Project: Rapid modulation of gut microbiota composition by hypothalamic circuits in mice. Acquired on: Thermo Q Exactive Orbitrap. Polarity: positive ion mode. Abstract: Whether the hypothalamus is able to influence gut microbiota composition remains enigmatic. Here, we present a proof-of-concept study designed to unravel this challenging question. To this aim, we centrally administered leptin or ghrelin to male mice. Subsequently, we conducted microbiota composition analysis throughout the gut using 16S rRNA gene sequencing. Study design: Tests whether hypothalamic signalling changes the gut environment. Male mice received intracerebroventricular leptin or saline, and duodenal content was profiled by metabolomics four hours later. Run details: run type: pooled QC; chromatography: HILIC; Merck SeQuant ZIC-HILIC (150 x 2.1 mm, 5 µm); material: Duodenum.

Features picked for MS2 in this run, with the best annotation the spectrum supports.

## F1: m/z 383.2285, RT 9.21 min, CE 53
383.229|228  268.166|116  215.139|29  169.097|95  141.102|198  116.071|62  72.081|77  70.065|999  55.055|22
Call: C18H31N4O5+; most likely C18H30N4O5 as [M+H]+. No structure assigned.
Possible structures for C18H30N4O5 [M+H]+ (probability): CC(N)C(=O)N1CCCC1C(=O)NC(C(=O)N1CCCC1C(=O)O)C(C)C (in silico) 0.20 | something else 0.80
Peak assignments: 383.229 C18H31N4O5+ (precursor) | 268.166 C13H22N3O3+ | 169.097 C8H13N2O2+ | 141.102 C7H13N2O+ | 116.071 C5H10NO2+ | 72.081 C4H10N+ | 70.065 C4H8N+

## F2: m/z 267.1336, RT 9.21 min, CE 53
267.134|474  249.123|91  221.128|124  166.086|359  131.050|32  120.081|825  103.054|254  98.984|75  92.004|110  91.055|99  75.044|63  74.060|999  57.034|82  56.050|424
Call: Formula C13H18N2O4, ion [M+H]+. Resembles H-Thr-Phe-OH (CC(O)C(N)C(=O)NC(Cc1ccccc1)C(=O)O) but not peak for peak; possibly an isomer.
Peak assignments: 267.134 C13H19N2O4+ (precursor) | 249.123 C13H17N2O3+ (H2O lost) | 221.128 C12H17N2O2+ (CH2O2 lost) | 166.086 C9H12NO2+ | 131.050 C9H7O+ | 120.081 C8H10N+ | 91.055 C7H7+ | 74.060 C3H8NO+ | 57.034 C3H5O+ | 56.050 C3H6N+

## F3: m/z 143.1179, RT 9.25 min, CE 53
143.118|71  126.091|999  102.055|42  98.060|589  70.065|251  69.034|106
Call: The ion is C7H15N2O+.
Peak assignments: 143.118 C7H15N2O+ (precursor) | 126.091 C7H12NO+ (NH3 lost) | 98.060 C5H8NO+ (C2H7N lost) | 70.065 C4H8N+ (C3H7NO lost) | 69.034 C4H5O+ (C3H10N2 lost)

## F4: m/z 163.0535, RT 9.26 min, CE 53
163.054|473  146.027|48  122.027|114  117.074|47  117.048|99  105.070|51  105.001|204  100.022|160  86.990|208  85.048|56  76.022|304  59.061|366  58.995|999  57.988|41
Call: C5H11N2O2S+; most likely C5H10N2O2S as [M+H]+. No structure assigned.
Possible structures for C5H10N2O2S [M+H]+ (probability): CC(N)=NC(CS)C(=O)O (in silico) 0.20 | something else 0.80
Peak assignments: 163.054 C5H11N2O2S+ (precursor) | 146.027 C5H8NO2S+ (NH3 lost) | 122.027 C3H8NO2S+ (C2H3N lost) | 117.048 C4H9N2S+ (CH2O2 lost) | 105.001 C3H5O2S+ (C2H6N2 lost) | 100.022 C4H6NS+ (CH5NO2 lost) | 86.990 C3H3OS+ (C2H8N2O lost) | 76.022 C2H6NS+ (C3H5NO2 lost) | 59.061 C2H7N2+ | 58.995 C2H3S+

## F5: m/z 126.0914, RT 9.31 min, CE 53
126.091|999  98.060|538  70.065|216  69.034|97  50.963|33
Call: The ion is C7H12NO+.
Possible structures (probability): 1-(3-hydroxypropyl)pyrrolidin-2-one, O=C1CCCN1CCCO as [M+H-H2O]+ 0.34 | 1-prop-2-enylpyrrolidin-2-one, C=CCN1CCCC1=O as [M+H]+ 0.03 | something else 0.63
Peak assignments: 126.091 C7H12NO+ (precursor) | 98.060 C5H8NO+ (C2H4 lost) | 70.065 C4H8N+ (C3H4O lost) | 69.034 C4H5O+ (C3H7N lost)

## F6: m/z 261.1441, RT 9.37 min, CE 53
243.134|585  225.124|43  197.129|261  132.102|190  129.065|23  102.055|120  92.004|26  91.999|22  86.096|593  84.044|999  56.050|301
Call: C11H21N2O5+; most likely C11H20N2O5 as [M+H]+. No structure assigned.
Possible structures for C11H20N2O5 [M+H]+ (probability): glutamylisoleucine, CCC(C)C(NC(=O)C(N)CCC(=O)O)C(=O)O 0.43 | Glu-Leu, CC(C)CC(NC(=O)C(N)CCC(=O)O)C(=O)O 0.03 | gamma-Glu-Ile, CCC(C)C(NC(=O)CCC(N)C(=O)O)C(=O)O 0.03 | something else 0.51
Peak assignments: 243.134 C11H19N2O4+ (H2O lost) | 225.124 C11H17N2O3+ (2 H2O lost) | 197.129 C10H17N2O2+ (CH2O2 + H2O lost) | 132.102 C6H14NO2+ | 102.055 C4H8NO2+ | 86.096 C5H12N+ | 84.044 C4H6NO+ | 56.050 C3H6N+

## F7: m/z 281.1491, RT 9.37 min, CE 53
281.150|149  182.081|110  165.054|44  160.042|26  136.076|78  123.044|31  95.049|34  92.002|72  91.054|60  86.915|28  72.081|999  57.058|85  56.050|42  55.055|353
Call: [M+H]+, C14H20N2O4, CC(C)C(N)C(=O)NC(Cc1ccc(O)cc1)C(=O)O, Val-Tyr [level 2].
Peak assignments: 281.150 C14H21N2O4+ (precursor) | 182.081 C9H12NO3+ (C5H9NO lost) | 136.076 C8H10NO+ tyrosine immonium | 123.044 C7H7O2+ | 95.049 C6H7O+ | 91.054 C7H7+ benzyl/tropylium | 72.081 C4H10N+ valine immonium | 56.050 C3H6N+ | 55.055 C4H7+

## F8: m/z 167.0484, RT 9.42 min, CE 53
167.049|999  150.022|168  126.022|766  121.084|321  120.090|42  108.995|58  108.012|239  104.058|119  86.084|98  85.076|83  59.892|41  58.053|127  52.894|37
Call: The ion is C4H11N2O3S+.
Peak assignments: 167.049 C4H11N2O3S+ (precursor) | 150.022 C4H8NO3S+ (NH3 lost) | 126.022 C2H8NO3S+ (C2H3N lost) | 108.995 C2H5O3S+ (C2H6N2 lost) | 108.012 C2H6NO2S+ (C2H5NO lost) | 85.076 C4H9N2+ (H2O3S lost)

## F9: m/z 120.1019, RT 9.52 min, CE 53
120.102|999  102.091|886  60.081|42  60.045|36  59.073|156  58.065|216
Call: The ion is C5H14NO2+. Class: Organonitrogen compounds.
Possible structures for C5H13NO2 [M+H]+ (probability): 1-hydroxy-2-(trimethylazaniumyl)ethanolate, C[N+](C)(C)CC([O-])O 0.47 | something else 0.53
Peak assignments: 120.102 C5H14NO2+ (precursor) | 102.091 C5H12NO+ (H2O lost) | 60.081 C3H10N+ (C2H4O2 lost) | 60.045 C2H6NO+ (C3H8O lost) | 58.065 C3H8N+ (C2H6O2 lost)

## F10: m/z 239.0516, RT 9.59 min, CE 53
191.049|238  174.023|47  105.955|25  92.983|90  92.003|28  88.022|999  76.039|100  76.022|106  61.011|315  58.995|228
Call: C7H15N2O3S2+; most likely C7H14N2O3S2 as [M+H]+. No structure assigned.
Possible structures for C7H14N2O3S2 [M+H]+ (probability): CSCSCC(N)C(=O)NCC(=O)O (in silico) 0.20 | something else 0.80
Peak assignments: 191.049 C6H11N2O3S+ (CH4S lost) | 174.023 C6H8NO3S+ (CH7NS lost) | 92.983 C2H5S2+ | 88.022 C3H6NS+ | 76.039 C2H6NO2+ | 76.022 C2H6NS+ | 61.011 C2H5S+ | 58.995 C2H3S+

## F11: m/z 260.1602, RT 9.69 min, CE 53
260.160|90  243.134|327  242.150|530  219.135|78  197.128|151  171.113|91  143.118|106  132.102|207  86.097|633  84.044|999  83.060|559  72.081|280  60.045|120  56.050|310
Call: C11H22N3O4+; most likely C11H21N3O4 as [M+H]+. No structure assigned.
Possible structures for C11H21N3O4 [M+H]+ (probability): Gln-Ile, CCC(C)C(NC(=O)C(N)CCC(N)=O)C(=O)O 0.13 | Gln-Leu, CC(C)CC(NC(=O)C(N)CCC(N)=O)C(=O)O 0.04 | something else 0.83
Peak assignments: 260.160 C11H22N3O4+ (precursor) | 243.134 C11H19N2O4+ (NH3 lost) | 242.150 C11H20N3O3+ (H2O lost) | 219.135 C9H19N2O4+ (C2H3N lost) | 197.128 C10H17N2O2+ (CH5NO2 lost) | 171.113 C8H15N2O2+ (C3H7NO2 lost) | 143.118 C7H15N2O+ | 132.102 C6H14NO2+ | 86.097 C5H12N+ | 84.044 C4H6NO+ | 83.060 C4H7N2+ | 72.081 C4H10N+ | 60.045 C2H6NO+ | 56.050 C3H6N+

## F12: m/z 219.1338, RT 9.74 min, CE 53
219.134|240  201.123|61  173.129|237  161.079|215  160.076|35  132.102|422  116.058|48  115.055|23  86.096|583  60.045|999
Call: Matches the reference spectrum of Serylleucine. Formula C9H18N2O4, ion [M+H]+, structure CC(C)CC(NC(=O)C(N)CO)C(=O)O. Regioisomers cannot be ruled out by MS2.
Peak assignments: 219.134 C9H19N2O4+ (precursor) | 201.123 C9H17N2O3+ (H2O lost) | 173.129 C8H17N2O2+ (CH2O2 lost) | 132.102 C6H14NO2+ (C3H5NO2 lost) | 86.096 C5H12N+ | 60.045 C2H6NO+

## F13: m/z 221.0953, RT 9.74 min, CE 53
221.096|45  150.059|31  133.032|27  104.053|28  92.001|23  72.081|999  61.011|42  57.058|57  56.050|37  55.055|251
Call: The ion is C8H17N2O3S+.
Peak assignments: 221.096 C8H17N2O3S+ (precursor) | 72.081 C4H10N+ | 61.011 C2H5S+ | 55.055 C4H7+

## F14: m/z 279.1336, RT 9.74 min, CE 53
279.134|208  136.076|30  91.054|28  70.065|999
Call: C14H19N2O4+; most likely C14H18N2O4 as [M+H]+. No structure assigned.
Possible structures for C14H18N2O4 [M+H]+ (probability): prolyltyrosine, O=C(O)C(Cc1ccc(O)cc1)NC(=O)C1CCCN1 0.46 | something else 0.54
Peak assignments: 279.134 C14H19N2O4+ (precursor) | 70.065 C4H8N+

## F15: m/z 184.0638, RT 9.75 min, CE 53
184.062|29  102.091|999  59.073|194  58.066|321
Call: The ion is C5H14NO4S+.
Possible structures for C5H14NO4S [M+H]+ (probability): (2-hydroxy-2-sulfoethyl)-trimethylazanium, C[N+](C)(C)CC(O)S(=O)(=O)O 0.46 | something else 0.54
Peak assignments: 184.062 C5H14NO4S+ (precursor) | 102.091 C5H12NO+ (H2O3S lost) | 58.066 C3H8N+

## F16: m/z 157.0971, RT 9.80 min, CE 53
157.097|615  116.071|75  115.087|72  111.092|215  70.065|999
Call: C7H13N2O2+; most likely C7H12N2O2 as [M+H]+. No structure assigned.
Possible structures for C7H12N2O2 [M+H]+ (probability): 4-Homoectoine, CC1=NCCCC(C(=O)O)N1 0.18 | something else 0.82
Peak assignments: 157.097 C7H13N2O2+ (precursor) | 116.071 C5H10NO2+ (C2H3N lost) | 115.087 C5H11N2O+ (C2H2O lost) | 111.092 C6H11N2+ (CH2O2 lost) | 70.065 C4H8N+ (C3H5NO2 lost)

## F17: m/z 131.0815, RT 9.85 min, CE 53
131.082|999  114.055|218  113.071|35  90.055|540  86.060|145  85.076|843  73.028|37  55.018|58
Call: The ion is C5H11N2O2+. Class: Carboxylic acids and derivatives.
Peak assignments: 131.082 C5H11N2O2+ (precursor) | 114.055 C5H8NO2+ (NH3 lost) | 113.071 C5H9N2O+ (H2O lost) | 90.055 C3H8NO2+ (C2H3N lost) | 86.060 C4H8NO+ (CH3NO lost) | 85.076 C4H9N2+ (CH2O2 lost) | 73.028 C3H5O2+ (C2H6N2 lost) | 55.018 C3H3O+ (C2H8N2O lost)

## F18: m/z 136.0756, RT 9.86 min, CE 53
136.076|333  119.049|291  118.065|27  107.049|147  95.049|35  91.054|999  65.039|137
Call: The ion is C8H10NO+. May be an in-source fragment.
Peak assignments: 136.076 C8H10NO+ (precursor) | 119.049 C8H7O+ (NH3 lost) | 107.049 C7H7O+ (CH3N lost) | 91.054 C7H7+ (CH3NO lost) | 65.039 C5H5+ (C3H5NO lost)

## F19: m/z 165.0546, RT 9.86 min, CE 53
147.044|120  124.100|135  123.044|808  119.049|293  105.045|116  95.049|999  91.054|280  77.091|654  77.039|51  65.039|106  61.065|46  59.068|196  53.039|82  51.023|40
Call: The ion is C9H9O3+.
Peak assignments: 147.044 C9H7O2+ (H2O lost) | 123.044 C7H7O2+ (C2H2O lost) | 119.049 C8H7O+ (CH2O2 lost) | 95.049 C6H7O+ (C3H2O2 lost) | 91.054 C7H7+ (C2H2O3 lost) | 77.039 C6H5+ (C3H4O3 lost) | 65.039 C5H5+ | 53.039 C4H5+ | 51.023 C4H3+

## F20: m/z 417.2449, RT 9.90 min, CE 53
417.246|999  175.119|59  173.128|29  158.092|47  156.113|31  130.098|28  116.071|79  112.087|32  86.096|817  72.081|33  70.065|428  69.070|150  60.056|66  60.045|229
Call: C17H33N6O6+; most likely C17H32N6O6 as [M+H]+. No structure assigned. Class: Polypeptides.
Peak assignments: 417.246 C17H33N6O6+ (precursor) | 175.119 C6H15N4O2+ | 158.092 C6H12N3O2+ | 116.071 C5H10NO2+ | 86.096 C5H12N+ | 72.081 C4H10N+ | 70.065 C4H8N+ | 69.070 C5H9+ | 60.045 C2H6NO+

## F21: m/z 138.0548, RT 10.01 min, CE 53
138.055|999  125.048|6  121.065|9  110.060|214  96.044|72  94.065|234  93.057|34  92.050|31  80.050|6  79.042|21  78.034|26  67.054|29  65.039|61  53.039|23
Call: The ion is C7H8NO2+.
Peak assignments: 138.055 C7H8NO2+ (precursor) | 110.060 C6H8NO+ (CO lost) | 96.044 C5H6NO+ (C2H2O lost) | 94.065 C6H8N+ (CO2 lost) | 93.057 C6H7N+• | 92.050 C6H6N+ (CH2O2 lost) | 78.034 C5H4N+ (C2H4O2 lost) | 67.054 C5H7+ (C2HNO2 lost) | 65.039 C5H5+ (C2H3NO2 lost) | 53.039 C4H5+ (C3H3NO2 lost)

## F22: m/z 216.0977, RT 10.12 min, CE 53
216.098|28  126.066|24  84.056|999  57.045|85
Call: C8H14N3O4+; most likely C8H13N3O4 as [M+H]+. No structure assigned.
Possible structures for C8H13N3O4 [M+H]+ (probability): 5-aminoimidazole ribonucleoside, Nc1cncn1C1OC(CO)C(O)C1O 0.10 | 2-(hydroxymethyl)-5-(1H-1,2,4-triazin-2-yl)oxolane-3,4-diol, OCC1OC(N2C=NC=CN2)C(O)C1O 0.09 | Nc1cn(C2OC(CO)C(O)C2O)cn1 (in silico) 0.04 | something else 0.77
Peak assignments: 216.098 C8H14N3O4+ (precursor) | 84.056 C3H6N3+ | 57.045 C2H5N2+

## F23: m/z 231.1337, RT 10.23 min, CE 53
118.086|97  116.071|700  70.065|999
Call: The ion is C10H19N2O4+.
Peak assignments: 118.086 C5H12NO2+ | 116.071 C5H10NO2+ | 70.065 C4H8N+

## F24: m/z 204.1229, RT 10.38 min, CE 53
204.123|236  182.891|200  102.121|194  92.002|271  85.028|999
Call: The ion is C9H18NO4+.
Peak assignments: 204.123 C9H18NO4+ (precursor) | 85.028 C4H5O2+

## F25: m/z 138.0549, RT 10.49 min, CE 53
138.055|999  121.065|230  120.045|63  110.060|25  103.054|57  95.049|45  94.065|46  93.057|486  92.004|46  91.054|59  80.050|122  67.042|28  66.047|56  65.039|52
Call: The ion is C7H8NO2+.
Peak assignments: 138.055 C7H8NO2+ (precursor) | 120.045 C7H6NO+ (H2O lost) | 110.060 C6H8NO+ (CO lost) | 95.049 C6H7O+ (HNCO lost) | 94.065 C6H8N+ (CO2 lost) | 93.057 C6H7N+• | 80.050 C5H6N+ (C2H2O2 lost) | 65.039 C5H5+ (C2H3NO2 lost)

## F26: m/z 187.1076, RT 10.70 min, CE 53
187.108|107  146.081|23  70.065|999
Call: C8H15N2O3+; most likely C8H14N2O3 as [M+H]+. No structure assigned.
Possible structures for C8H14N2O3 [M+H]+ (probability): H-pro-ala-oh, CC(NC(=O)C1CCCN1)C(=O)O 0.12 | something else 0.88
Peak assignments: 187.108 C8H15N2O3+ (precursor) | 70.065 C4H8N+

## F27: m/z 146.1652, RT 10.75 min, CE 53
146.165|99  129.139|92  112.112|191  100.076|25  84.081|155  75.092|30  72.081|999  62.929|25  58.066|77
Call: [M+H]+ of spermidine (C7H19N3); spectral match. NCCCCNCCCN.
Peak assignments: 146.165 C7H20N3+ (precursor) | 129.139 C7H17N2+ (NH3 lost) | 75.092 C3H11N2+ (C4H9N lost) | 72.081 C4H10N+ (C3H10N2 lost) | 58.066 C3H8N+ (C4H12N2 lost)

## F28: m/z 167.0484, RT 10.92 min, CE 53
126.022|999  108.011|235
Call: The ion is C4H11N2O3S+.
Peak assignments: 126.022 C2H8NO3S+ (C2H3N lost) | 108.011 C2H6NO2S+ (C2H5NO lost)

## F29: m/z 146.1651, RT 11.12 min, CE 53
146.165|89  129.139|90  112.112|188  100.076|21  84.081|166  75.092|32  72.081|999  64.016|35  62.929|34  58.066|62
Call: Putatively spermidine (C7H19N3, [M+H]+): NCCCNCCCCN.
Peak assignments: 146.165 C7H20N3+ (precursor) | 129.139 C7H17N2+ (NH3 lost) | 75.092 C3H11N2+ (C4H9N lost) | 72.081 C4H10N+ (C3H10N2 lost) | 58.066 C3H8N+ (C4H12N2 lost)

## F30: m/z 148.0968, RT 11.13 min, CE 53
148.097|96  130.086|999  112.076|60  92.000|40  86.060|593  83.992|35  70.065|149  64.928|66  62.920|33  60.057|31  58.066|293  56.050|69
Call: The ion is C6H14NO3+.
Peak assignments: 148.097 C6H14NO3+ (precursor) | 130.086 C6H12NO2+ (H2O lost) | 112.076 C6H10NO+ (2 H2O lost) | 86.060 C4H8NO+ (C2H6O2 lost) | 70.065 C4H8N+ (C2H6O3 lost) | 58.066 C3H8N+ (C3H6O3 lost) | 56.050 C3H6N+ (C3H8O3 lost)

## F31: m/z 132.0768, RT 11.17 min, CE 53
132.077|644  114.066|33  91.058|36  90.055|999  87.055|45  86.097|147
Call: Putatively Creatine (C4H9N3O2, [M+H]+): CN(CC(=O)O)C(=N)N.
Peak assignments: 132.077 C4H10N3O2+ (precursor) | 114.066 C4H8N3O+ (H2O lost) | 90.055 C3H8NO2+ (CH2N2 lost) | 87.055 C3H7N2O+ (CH3NO lost)

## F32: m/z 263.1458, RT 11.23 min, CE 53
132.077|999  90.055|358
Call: The ion is C8H19N6O4+.
Peak assignments: 132.077 C4H10N3O2+ | 90.055 C3H8NO2+

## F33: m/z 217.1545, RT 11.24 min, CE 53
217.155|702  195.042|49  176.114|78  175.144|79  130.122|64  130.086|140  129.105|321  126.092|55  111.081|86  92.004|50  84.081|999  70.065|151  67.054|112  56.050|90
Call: C10H21N2O3+; most likely C10H20N2O3 as [M+H]+. No structure assigned.
Possible structures for C10H20N2O3 [M+H]+ (probability): N2-acetyl,N6,N6-dimethyllysine, CC(=O)NC(CCCCN(C)C)C(=O)O 0.48 | something else 0.52
Peak assignments: 217.155 C10H21N2O3+ (precursor) | 175.144 C8H19N2O2+ (C2H2O lost) | 130.122 C7H16NO+ (C3H5NO2 lost) | 130.086 C6H12NO2+ (C4H9NO lost) | 126.092 C7H12NO+ (C3H9NO2 lost) | 111.081 C7H11O+ | 84.081 C5H10N+ | 70.065 C4H8N+ | 67.054 C5H7+ | 56.050 C3H6N+
